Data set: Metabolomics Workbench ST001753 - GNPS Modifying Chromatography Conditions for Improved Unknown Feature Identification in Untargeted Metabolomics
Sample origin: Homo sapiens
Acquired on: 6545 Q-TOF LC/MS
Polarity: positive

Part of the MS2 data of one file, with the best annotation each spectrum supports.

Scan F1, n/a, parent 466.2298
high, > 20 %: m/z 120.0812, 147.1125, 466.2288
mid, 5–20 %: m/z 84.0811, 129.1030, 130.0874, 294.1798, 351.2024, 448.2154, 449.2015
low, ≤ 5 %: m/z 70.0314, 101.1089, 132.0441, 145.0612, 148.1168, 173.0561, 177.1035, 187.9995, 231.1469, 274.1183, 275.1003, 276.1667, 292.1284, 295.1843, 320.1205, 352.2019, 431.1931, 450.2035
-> Ion C21H32N5O7+, likely [M+H]+ of C21H31N5O7; structure open.
Candidates for C21H31N5O7 [M+H]+, with the chance of each: NCCCCC(NC(=O)C(Cc1ccccc1)NC(=O)CNC(=O)C(N)CC(=O)O)C(=O)O (in silico) 0.22; not listed 0.78
Annotated peaks: m/z 84.0811 C5H10N+; m/z 120.0812 C8H10N+; m/z 147.1125 C6H15N2O2+; m/z 173.0561 C6H9N2O4+; m/z 274.1183 C14H16N3O3+ loss of C7H16N2O4; m/z 276.1667 C10H22N5O4+ loss of C11H10O3; m/z 292.1284 C14H18N3O4+ loss of C7H14N2O3; m/z 294.1798 C15H24N3O3+ loss of C6H8N2O4; m/z 320.1205 C10H18N5O7+ loss of C11H14; m/z 351.2024 C17H27N4O4+ loss of C4H5NO3; m/z 449.2015 C21H29N4O7+ loss of NH3; m/z 466.2288 C21H32N5O7+ (precursor)

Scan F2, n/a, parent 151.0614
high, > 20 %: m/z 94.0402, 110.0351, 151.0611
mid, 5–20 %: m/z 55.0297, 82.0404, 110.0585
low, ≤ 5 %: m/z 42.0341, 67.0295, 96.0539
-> The ion is C6H7N4O+.
Annotated peaks: m/z 42.0341 C2H4N+ loss of C4H3N3O; m/z 55.0297 C2H3N2+ loss of C4H4N2O; m/z 82.0404 C3H4N3+ loss of C3H3NO; m/z 94.0402 C4H4N3+ loss of C2H3NO; m/z 110.0351 C4H4N3O+ loss of C2H3N; m/z 110.0585 C4H6N4+•; m/z 151.0611 C6H7N4O+ (precursor)

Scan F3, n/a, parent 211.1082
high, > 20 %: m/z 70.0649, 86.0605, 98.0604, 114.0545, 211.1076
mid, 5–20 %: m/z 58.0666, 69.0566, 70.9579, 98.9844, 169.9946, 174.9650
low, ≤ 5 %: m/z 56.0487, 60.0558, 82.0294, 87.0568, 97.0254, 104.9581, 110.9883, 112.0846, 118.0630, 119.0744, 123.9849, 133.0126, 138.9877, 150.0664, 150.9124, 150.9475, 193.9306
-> Ion C10H15N2O3+, likely [M+H]+ of C10H14N2O3; structure open. Class: Carboxylic acids and derivatives.
Candidates for C10H14N2O3 [M+H]+, with the chance of each: Cyclic-Pro-hyp, O=C1C2CC(O)CN2C(=O)C2CCCN12 0.47; not listed 0.53
Annotated peaks: m/z 56.0487 C3H6N+ loss of C7H9NO3; m/z 70.0649 C4H8N+ loss of C6H7NO3; m/z 82.0294 C4H4NO+ loss of C6H11NO2; m/z 86.0605 C4H8NO+ loss of C6H7NO2; m/z 98.0604 C5H8NO+ loss of C5H7NO2; m/z 114.0545 C5H8NO2+ loss of C5H7NO; m/z 211.1076 C10H15N2O3+ (precursor)

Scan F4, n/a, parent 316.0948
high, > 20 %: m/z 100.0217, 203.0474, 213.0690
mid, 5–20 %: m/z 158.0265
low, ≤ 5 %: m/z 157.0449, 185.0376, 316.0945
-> Ion C12H18N3O5S+, likely [M+H]+ of C12H17N3O5S; structure open. Class: Carboxylic acids and derivatives.
Annotated peaks: m/z 100.0217 C4H6NS+; m/z 158.0265 C6H8NO2S+ loss of C6H10N2O3; m/z 203.0474 C7H11N2O3S+ loss of C5H7NO2; m/z 213.0690 C9H13N2O2S+ loss of C3H5NO3; m/z 316.0945 C12H18N3O5S+ (precursor)

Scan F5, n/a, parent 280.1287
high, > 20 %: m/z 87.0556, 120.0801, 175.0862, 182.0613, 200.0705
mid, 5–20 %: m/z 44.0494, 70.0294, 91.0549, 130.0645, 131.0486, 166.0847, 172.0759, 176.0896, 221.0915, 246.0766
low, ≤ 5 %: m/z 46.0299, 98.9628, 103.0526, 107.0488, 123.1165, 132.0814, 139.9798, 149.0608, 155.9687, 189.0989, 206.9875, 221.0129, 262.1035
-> [M+H]+ of C13H17N3O4. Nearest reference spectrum asparaginyl-phenylalanine, C(Cc1ccccc1)(NC(=O)C(N)CC(N)=O)C(=O)O; the fit is partial, so an isomer is as likely.
Annotated peaks: m/z 70.0294 C3H4NO+; m/z 87.0556 C3H7N2O+ loss of C10H11NO3; m/z 91.0549 C7H7+ loss of C6H11N3O4; m/z 107.0488 C7H7O+ loss of C6H11N3O3; m/z 120.0801 C8H10N+ loss of C5H8N2O4; m/z 130.0645 C9H8N+ loss of C4H10N2O4; m/z 131.0486 C9H7O+ loss of C4H11N3O3; m/z 172.0759 C11H10NO+ loss of C2H8N2O3; m/z 175.0862 C10H11N2O+ loss of C3H7NO3; m/z 200.0705 C12H10NO2+ loss of CH8N2O2; m/z 221.0915 C11H13N2O3+ loss of C2H5NO

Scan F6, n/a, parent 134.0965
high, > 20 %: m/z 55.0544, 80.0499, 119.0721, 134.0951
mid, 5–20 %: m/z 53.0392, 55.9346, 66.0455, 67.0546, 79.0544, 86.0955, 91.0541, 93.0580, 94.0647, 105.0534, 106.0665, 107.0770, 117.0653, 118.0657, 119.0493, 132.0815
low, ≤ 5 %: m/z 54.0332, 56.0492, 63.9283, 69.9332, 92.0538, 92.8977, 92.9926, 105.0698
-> The ion is C9H12N+.
Annotated peaks: m/z 53.0392 C4H5+ loss of C5H7N; m/z 54.0332 C3H4N+ loss of C6H8; m/z 55.0544 C4H7+ loss of C5H5N; m/z 56.0492 C3H6N+ loss of C6H6; m/z 67.0546 C5H7+ loss of C4H5N; m/z 79.0544 C6H7+ loss of C3H5N; m/z 80.0499 C5H6N+ loss of C4H6; m/z 91.0541 C7H7+ loss of C2H5N; m/z 93.0580 C6H7N+•; m/z 94.0647 C6H8N+ loss of C3H4; m/z 105.0698 C8H9+ loss of CH3N; m/z 118.0657 C8H8N+ loss of CH4; m/z 119.0721 C8H9N+•; m/z 134.0951 C9H12N+ (precursor)

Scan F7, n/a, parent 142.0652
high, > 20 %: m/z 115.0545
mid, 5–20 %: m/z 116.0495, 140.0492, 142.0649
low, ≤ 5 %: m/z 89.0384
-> The ion is C10H8N+.
Candidates for C10H7N [M+H]+, with the chance of each: 3H-indene-5-carbonitrile, N#Cc1ccc2c(c1)CC=C2 0.13; 3H-indene-4-carbonitrile, N#Cc1cccc2c1CC=C2 0.09; not listed 0.78
Annotated peaks: m/z 115.0545 C9H7+ loss of HCN; m/z 116.0495 C8H6N+ loss of C2H2; m/z 142.0649 C10H8N+ (precursor)

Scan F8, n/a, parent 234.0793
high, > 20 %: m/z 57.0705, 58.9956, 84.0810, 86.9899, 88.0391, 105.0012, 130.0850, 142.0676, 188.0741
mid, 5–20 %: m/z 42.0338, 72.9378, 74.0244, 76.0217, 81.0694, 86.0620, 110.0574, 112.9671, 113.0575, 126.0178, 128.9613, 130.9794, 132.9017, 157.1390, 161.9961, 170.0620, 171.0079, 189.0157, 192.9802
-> Ion C9H16NO4S+, likely [M+H]+ of C9H15NO4S; structure open. Class: Carboxylic acids and derivatives.
Candidates for C9H15NO4S [M+H]+, with the chance of each: CC(C)CC1(C(=O)O)NC(C(=O)O)CS1 (in silico) 0.17; CC(C)CC1NC(C(=O)O)C(C(=O)O)S1 (in silico) 0.04; not listed 0.79
Annotated peaks: m/z 42.0338 C2H4N+ loss of C7H12O4S; m/z 57.0705 C4H9+ loss of C5H7NO4S; m/z 58.9956 C2H3S+ loss of C7H13NO4; m/z 74.0244 C2H4NO2+ loss of C7H12O2S; m/z 76.0217 C2H6NS+ loss of C7H10O4; m/z 81.0694 C6H9+ loss of C3H7NO4S; m/z 84.0810 C5H10N+ loss of C4H6O4S; m/z 86.9899 C3H3OS+ loss of C6H13NO3; m/z 88.0391 C3H6NO2+ loss of C6H10O2S; m/z 105.0012 C3H5O2S+ loss of C6H11NO2; m/z 126.0178 C5H4NO3+ loss of C4H12OS; m/z 130.0850 C6H12NO2+ loss of C3H4O2S; m/z 130.9794 C4H3O3S+ loss of C5H13NO; m/z 142.0676 C7H12NS+ loss of C2H4O4; m/z 188.0741 C8H14NO2S+ loss of CH2O2

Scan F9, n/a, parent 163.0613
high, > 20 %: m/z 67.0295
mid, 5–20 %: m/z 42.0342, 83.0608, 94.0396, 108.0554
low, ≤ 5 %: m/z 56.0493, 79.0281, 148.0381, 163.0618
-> The ion is C7H7N4O+.
Annotated peaks: m/z 42.0342 C2H4N+ loss of C5H3N3O; m/z 67.0295 C3H3N2+ loss of C4H4N2O; m/z 94.0396 C4H4N3+ loss of C3H3NO; m/z 108.0554 C5H6N3+ loss of C2HNO; m/z 163.0618 C7H7N4O+ (precursor)

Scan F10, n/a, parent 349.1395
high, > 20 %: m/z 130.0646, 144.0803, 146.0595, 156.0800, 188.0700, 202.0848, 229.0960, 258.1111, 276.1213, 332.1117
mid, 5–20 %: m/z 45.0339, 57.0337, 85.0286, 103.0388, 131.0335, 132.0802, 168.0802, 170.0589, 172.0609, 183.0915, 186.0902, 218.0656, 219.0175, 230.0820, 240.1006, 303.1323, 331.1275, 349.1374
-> Ion C17H21N2O6+, likely [M+H]+ of C17H20N2O6; structure open.
Annotated peaks: m/z 45.0339 C2H5O+; m/z 57.0337 C3H5O+; m/z 85.0286 C4H5O2+; m/z 103.0388 C4H7O3+; m/z 130.0646 C9H8N+; m/z 131.0335 C5H7O4+; m/z 132.0802 C9H10N+; m/z 144.0803 C10H10N+; m/z 146.0595 C9H8NO+; m/z 156.0800 C11H10N+ loss of C6H11NO6; m/z 168.0802 C12H10N+ loss of C5H11NO6; m/z 170.0589 C11H8NO+ loss of C6H13NO5; m/z 172.0609 C7H10NO4+ loss of C10H11NO2; m/z 183.0915 C12H11N2+ loss of C5H10O6; m/z 186.0902 C12H12NO+ loss of C5H9NO5; m/z 188.0700 C11H10NO2+ loss of C6H11NO4; m/z 202.0848 C12H12NO2+ loss of C5H9NO4; m/z 218.0656 C8H12NO6+ loss of C9H9N; m/z 229.0960 C13H13N2O2+ loss of C4H8O4; m/z 240.1006 C15H14NO2+ loss of C2H7NO4; m/z 258.1111 C15H16NO3+ loss of C2H5NO3; m/z 276.1213 C15H18NO4+ loss of C2H3NO2; m/z 303.1323 C16H19N2O4+ loss of CH2O2; m/z 331.1275 C17H19N2O5+ loss of H2O; m/z 332.1117 C17H18NO6+ loss of NH3; m/z 349.1374 C17H21N2O6+ (precursor)

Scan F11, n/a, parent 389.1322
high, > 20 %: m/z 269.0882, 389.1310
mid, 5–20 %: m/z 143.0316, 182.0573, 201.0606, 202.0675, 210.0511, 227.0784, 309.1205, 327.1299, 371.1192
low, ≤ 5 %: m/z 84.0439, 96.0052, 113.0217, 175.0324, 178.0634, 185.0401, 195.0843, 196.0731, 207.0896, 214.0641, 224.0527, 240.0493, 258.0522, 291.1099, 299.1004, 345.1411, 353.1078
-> Ion C17H22N2NaO7+, likely [M+Na]+ of C17H22N2O7; structure open.
Candidates for C17H22N2O7 [M+Na]+, with the chance of each: O=CC(NC(Cc1c[nH]c2ccccc12)C(=O)O)C(O)C(O)C(O)CO (in silico) 0.12; O=C(O)C(CC1=C2C=CC=CC2N=C1)NCC1(O)OCC(O)C(O)C1O 0.10; O=C(O)C(Cc1c[nH]c2ccccc12)NCC(=O)C(O)C(O)C(O)CO 0.03; not listed 0.75
Annotated peaks: m/z 84.0439 C4H6NO+; m/z 96.0052 C2H3NNaO2+; m/z 143.0316 C4H8NaO4+; m/z 175.0324 C3H8N2NaO5+; m/z 182.0573 C10H9NNaO+; m/z 185.0401 C3H9N2O7+; m/z 196.0731 C11H11NNaO+ loss of C6H11NO6; m/z 202.0675 C6H13NNaO5+ loss of C11H9NO2; m/z 207.0896 C12H12N2Na+ loss of C5H10O7; m/z 210.0511 C11H9NNaO2+ loss of C6H13NO5; m/z 224.0527 C8H11NNaO5+ loss of C9H11NO2; m/z 227.0784 C11H12N2NaO2+ loss of C6H10O5; m/z 240.0493 C10H10NO6+ loss of C7H12NNaO; m/z 269.0882 C13H14N2NaO3+ loss of C4H8O4; m/z 299.1004 C14H16N2NaO4+ loss of C3H6O3; m/z 309.1205 C16H18N2NaO3+ loss of CH4O4; m/z 327.1299 C16H20N2NaO4+ loss of CH2O3; m/z 345.1411 C16H22N2NaO5+ loss of CO2; m/z 371.1192 C17H20N2NaO6+ loss of H2O; m/z 389.1310 C17H22N2NaO7+ (precursor)

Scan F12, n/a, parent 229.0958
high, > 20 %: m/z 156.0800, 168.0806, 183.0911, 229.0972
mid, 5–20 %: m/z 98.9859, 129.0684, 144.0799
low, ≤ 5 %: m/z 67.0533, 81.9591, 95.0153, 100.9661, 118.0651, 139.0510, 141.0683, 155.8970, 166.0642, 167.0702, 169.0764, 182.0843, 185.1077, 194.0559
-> Ion C13H13N2O2+, likely [M+H]+ of C13H12N2O2; structure open.
Candidates for C13H12N2O2 [M+H]+, with the chance of each: CC1=NC(C(=O)O)Cc2c1[nH]c1ccccc21 0.28; 1,2,3,4-tetrahydroazepino[4,5-b]indole-2-carboxylic acid, O=C(O)C1CC2=c3ccccc3=NC2=CCN1 0.20; 1,2,5,6-tetrahydroazepino[4,5-b]indole-5-carboxylic acid, O=C(O)C1C=NCCc2c1[nH]c1ccccc21 0.05; not listed 0.47
Annotated peaks: m/z 144.0799 C10H10N+ loss of C3H3NO2; m/z 156.0800 C11H10N+ loss of C2H3NO2; m/z 168.0806 C12H10N+ loss of CH3NO2; m/z 169.0764 C11H9N2+ loss of C2H4O2; m/z 183.0911 C12H11N2+ loss of CH2O2; m/z 185.1077 C12H13N2+ loss of CO2; m/z 229.0972 C13H13N2O2+ (precursor)

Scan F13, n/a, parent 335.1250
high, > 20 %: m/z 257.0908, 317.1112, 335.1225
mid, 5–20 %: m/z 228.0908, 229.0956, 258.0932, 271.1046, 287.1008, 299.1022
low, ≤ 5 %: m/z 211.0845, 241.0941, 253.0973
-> Ion C16H19N2O6+, likely [M+H]+ of C16H18N2O6; structure open.
Annotated peaks: m/z 229.0956 C13H13N2O2+ loss of C3H6O4; m/z 257.0908 C14H13N2O3+ loss of C2H6O3; m/z 287.1008 C15H15N2O4+ loss of CH4O2; m/z 299.1022 C16H15N2O4+ loss of 2 H2O; m/z 317.1112 C16H17N2O5+ loss of H2O; m/z 335.1225 C16H19N2O6+ (precursor)

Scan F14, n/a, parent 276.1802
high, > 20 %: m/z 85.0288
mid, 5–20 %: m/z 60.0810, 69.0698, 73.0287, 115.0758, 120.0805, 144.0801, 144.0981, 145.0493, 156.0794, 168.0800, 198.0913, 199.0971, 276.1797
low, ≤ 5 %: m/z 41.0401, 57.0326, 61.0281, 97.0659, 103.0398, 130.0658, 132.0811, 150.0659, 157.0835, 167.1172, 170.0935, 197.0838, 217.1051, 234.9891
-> CAR 6:0;O, C13H25NO5, [M+H]+; acylcarnitine by its class-specific fragments.
Annotated peaks: m/z 60.0810 C3H10N+; m/z 69.0698 C5H9+; m/z 73.0287 C3H5O2+; m/z 85.0288 C4H5O2+ loss of C9H21NO3; m/z 115.0758 C6H11O2+ loss of C7H15NO3; m/z 120.0805 C8H10N+ loss of C5H16O5; m/z 144.0801 C10H10N+ loss of C3H16O5; m/z 145.0493 C6H9O4+ loss of C7H17NO; m/z 276.1797 C13H26NO5+ (precursor)

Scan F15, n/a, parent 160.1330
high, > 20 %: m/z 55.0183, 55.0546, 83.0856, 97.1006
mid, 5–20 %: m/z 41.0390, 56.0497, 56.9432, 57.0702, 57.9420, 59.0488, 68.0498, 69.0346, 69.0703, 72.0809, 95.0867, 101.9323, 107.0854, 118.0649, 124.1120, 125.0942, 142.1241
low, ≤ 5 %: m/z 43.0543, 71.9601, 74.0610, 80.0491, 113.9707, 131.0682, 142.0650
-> Formula C8H17NO2, ion [M+H]+. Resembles Pregabalin (OC(=O)CC(CN)CC(C)C) but not peak for peak; possibly an isomer. Belongs to Organic acids and derivatives / Carboxylic acids and derivatives.
Annotated peaks: m/z 55.0183 C3H3O+ loss of C5H15NO; m/z 55.0546 C4H7+ loss of C4H11NO2; m/z 57.0702 C4H9+ loss of C4H9NO2; m/z 59.0488 C3H7O+ loss of C5H11NO; m/z 68.0498 C4H6N+ loss of C4H12O2; m/z 69.0703 C5H9+ loss of C3H9NO2; m/z 83.0856 C6H11+ loss of C2H7NO2; m/z 97.1006 C7H13+ loss of CH5NO2; m/z 107.0854 C8H11+ loss of 2 H2O + NH3; m/z 124.1120 C8H14N+ loss of 2 H2O

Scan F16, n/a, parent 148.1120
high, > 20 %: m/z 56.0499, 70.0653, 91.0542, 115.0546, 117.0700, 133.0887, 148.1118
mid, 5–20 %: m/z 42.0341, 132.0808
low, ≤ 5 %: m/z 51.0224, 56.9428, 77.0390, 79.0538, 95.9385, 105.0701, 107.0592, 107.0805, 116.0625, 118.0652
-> The ion is C10H14N+.
Annotated peaks: m/z 42.0341 C2H4N+ loss of C8H10; m/z 56.0499 C3H6N+ loss of C7H8; m/z 70.0653 C4H8N+ loss of C6H6; m/z 91.0542 C7H7+ loss of C3H7N; m/z 117.0700 C9H9+ loss of CH5N; m/z 132.0808 C9H10N+ loss of CH4; m/z 148.1118 C10H14N+ (precursor)

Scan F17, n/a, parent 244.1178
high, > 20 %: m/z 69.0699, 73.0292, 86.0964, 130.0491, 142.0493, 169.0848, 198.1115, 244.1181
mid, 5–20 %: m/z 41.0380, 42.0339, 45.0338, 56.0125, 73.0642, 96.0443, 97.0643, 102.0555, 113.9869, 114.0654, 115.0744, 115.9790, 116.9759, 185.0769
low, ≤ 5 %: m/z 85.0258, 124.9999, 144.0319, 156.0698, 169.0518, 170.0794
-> Ion C11H18NO5+, likely [M+H]+ of C11H17NO5; structure open. Class: Carboxylic acids and derivatives.
Candidates for C11H17NO5 [M+H]+, with the chance of each: CC(C)CC(C(=O)O)N1CC(C(=O)O)CC1=O 0.37; CCC(C)C(C(=O)O)N1CC(C(=O)O)CC1=O 0.05; not listed 0.58
Annotated peaks: m/z 41.0380 C3H5+; m/z 42.0339 C2H4N+; m/z 45.0338 C2H5O+ loss of C9H13NO4; m/z 56.0125 C2H2NO+ loss of C9H16O4; m/z 69.0699 C5H9+ loss of C6H9NO5; m/z 73.0292 C3H5O2+ loss of C8H13NO3; m/z 73.0642 C4H9O+ loss of C7H9NO4; m/z 86.0964 C5H12N+ loss of C6H6O5; m/z 96.0443 C5H6NO+ loss of C6H12O4; m/z 97.0643 C6H9O+ loss of C5H9NO4; m/z 102.0555 C4H8NO2+ loss of C7H10O3; m/z 115.0744 C6H11O2+ loss of C5H7NO3; m/z 130.0491 C5H8NO3+ loss of C6H10O2; m/z 142.0493 C6H8NO3+ loss of C5H10O2; m/z 169.0848 C9H13O3+ loss of C2H5NO2; m/z 198.1115 C10H16NO3+ loss of CH2O2; m/z 244.1181 C11H18NO5+ (precursor)

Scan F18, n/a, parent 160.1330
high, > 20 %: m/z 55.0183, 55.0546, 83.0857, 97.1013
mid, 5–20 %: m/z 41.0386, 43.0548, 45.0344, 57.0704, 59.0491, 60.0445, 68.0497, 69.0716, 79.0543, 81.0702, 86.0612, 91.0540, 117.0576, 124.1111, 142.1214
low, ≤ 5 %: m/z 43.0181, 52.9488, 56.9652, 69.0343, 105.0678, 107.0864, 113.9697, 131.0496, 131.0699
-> Level 3: C8H17NO2 | [M+H]+ | Pregabalin or isomer | C(=O)(O)CC(CN)CC(C)C Ambiguous: 8-aminooctanoic acid (NCCCCCCCC(=O)O) fits too.
Annotated peaks: m/z 55.0183 C3H3O+ loss of C5H15NO; m/z 55.0546 C4H7+ loss of C4H11NO2; m/z 57.0704 C4H9+ loss of C4H9NO2; m/z 59.0491 C3H7O+ loss of C5H11NO; m/z 68.0497 C4H6N+ loss of C4H12O2; m/z 79.0543 C6H7+ loss of C2H11NO2; m/z 81.0702 C6H9+ loss of C2H9NO2; m/z 83.0857 C6H11+ loss of C2H7NO2; m/z 97.1013 C7H13+ loss of CH5NO2; m/z 124.1111 C8H14N+ loss of 2 H2O; m/z 142.1214 C8H16NO+ loss of H2O

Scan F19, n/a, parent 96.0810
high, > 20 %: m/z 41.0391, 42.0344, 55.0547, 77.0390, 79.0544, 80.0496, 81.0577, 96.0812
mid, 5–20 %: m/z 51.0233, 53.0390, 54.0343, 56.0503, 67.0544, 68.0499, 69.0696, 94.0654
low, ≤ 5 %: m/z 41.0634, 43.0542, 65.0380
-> The ion is C6H10N+.
Annotated peaks: m/z 41.0391 C3H5+ loss of C3H5N; m/z 42.0344 C2H4N+ loss of C4H6; m/z 51.0233 C4H3+ loss of C2H7N; m/z 53.0390 C4H5+ loss of C2H5N; m/z 54.0343 C3H4N+ loss of C3H6; m/z 55.0547 C4H7+ loss of C2H3N; m/z 56.0503 C3H6N+ loss of C3H4; m/z 67.0544 C5H7+ loss of CH3N; m/z 68.0499 C4H6N+ loss of C2H4; m/z 69.0696 C5H9+ loss of HCN; m/z 79.0544 C6H7+ loss of NH3; m/z 80.0496 C5H6N+ loss of CH4; m/z 96.0812 C6H10N+ (precursor)

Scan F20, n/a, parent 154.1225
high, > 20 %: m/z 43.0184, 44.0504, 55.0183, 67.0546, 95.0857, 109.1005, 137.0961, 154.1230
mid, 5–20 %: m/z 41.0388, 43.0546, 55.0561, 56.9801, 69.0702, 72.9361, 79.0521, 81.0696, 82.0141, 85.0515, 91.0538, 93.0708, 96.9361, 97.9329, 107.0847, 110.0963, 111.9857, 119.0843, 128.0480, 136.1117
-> The ion is C9H16NO+. Class: Carboxylic acids and derivatives.
Annotated peaks: m/z 41.0388 C3H5+ loss of C6H11NO; m/z 43.0184 C2H3O+ loss of C7H13N; m/z 43.0546 C3H7+ loss of C6H9NO; m/z 55.0183 C3H3O+ loss of C6H13N; m/z 67.0546 C5H7+ loss of C4H9NO; m/z 69.0702 C5H9+ loss of C4H7NO; m/z 81.0696 C6H9+ loss of C3H7NO; m/z 91.0538 C7H7+ loss of C2H9NO; m/z 95.0857 C7H11+ loss of C2H5NO; m/z 107.0847 C8H11+ loss of CH5NO; m/z 109.1005 C8H13+ loss of CH3NO; m/z 110.0963 C7H12N+ loss of C2H4O; m/z 119.0843 C9H11+ loss of H2O + NH3; m/z 136.1117 C9H14N+ loss of H2O; m/z 137.0961 C9H13O+ loss of NH3; m/z 154.1230 C9H16NO+ (precursor)

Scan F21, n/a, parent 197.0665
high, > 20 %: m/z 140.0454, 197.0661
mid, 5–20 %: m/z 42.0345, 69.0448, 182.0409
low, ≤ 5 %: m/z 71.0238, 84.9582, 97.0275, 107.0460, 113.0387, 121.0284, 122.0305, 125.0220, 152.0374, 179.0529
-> Ion C7H9N4O3+, likely [M+H]+ of C7H8N4O3; structure open. Class: Imidazopyrimidines.
Candidates for C7H8N4O3 [M+H]+, with the chance of each: 1,7-dimethyluric acid, Cn1c(=O)[nH]c2[nH]c(=O)n(C)c2c1=O 0.12; not listed 0.88
Annotated peaks: m/z 42.0345 C2H4N+ loss of C5H5N3O3; m/z 69.0448 C3H5N2+ loss of C4H4N2O3; m/z 71.0238 C2H3N2O+ loss of C5H6N2O2; m/z 140.0454 C5H6N3O2+ loss of C2H3NO; m/z 197.0661 C7H9N4O3+ (precursor)

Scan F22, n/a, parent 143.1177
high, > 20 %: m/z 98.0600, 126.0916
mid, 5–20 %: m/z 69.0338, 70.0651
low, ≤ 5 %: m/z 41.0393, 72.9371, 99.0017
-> The ion is C7H15N2O+. Class: Pyrrolidines.
Annotated peaks: m/z 69.0338 C4H5O+ loss of C3H10N2; m/z 70.0651 C4H8N+ loss of C3H7NO; m/z 98.0600 C5H8NO+ loss of C2H7N; m/z 126.0916 C7H12NO+ loss of NH3
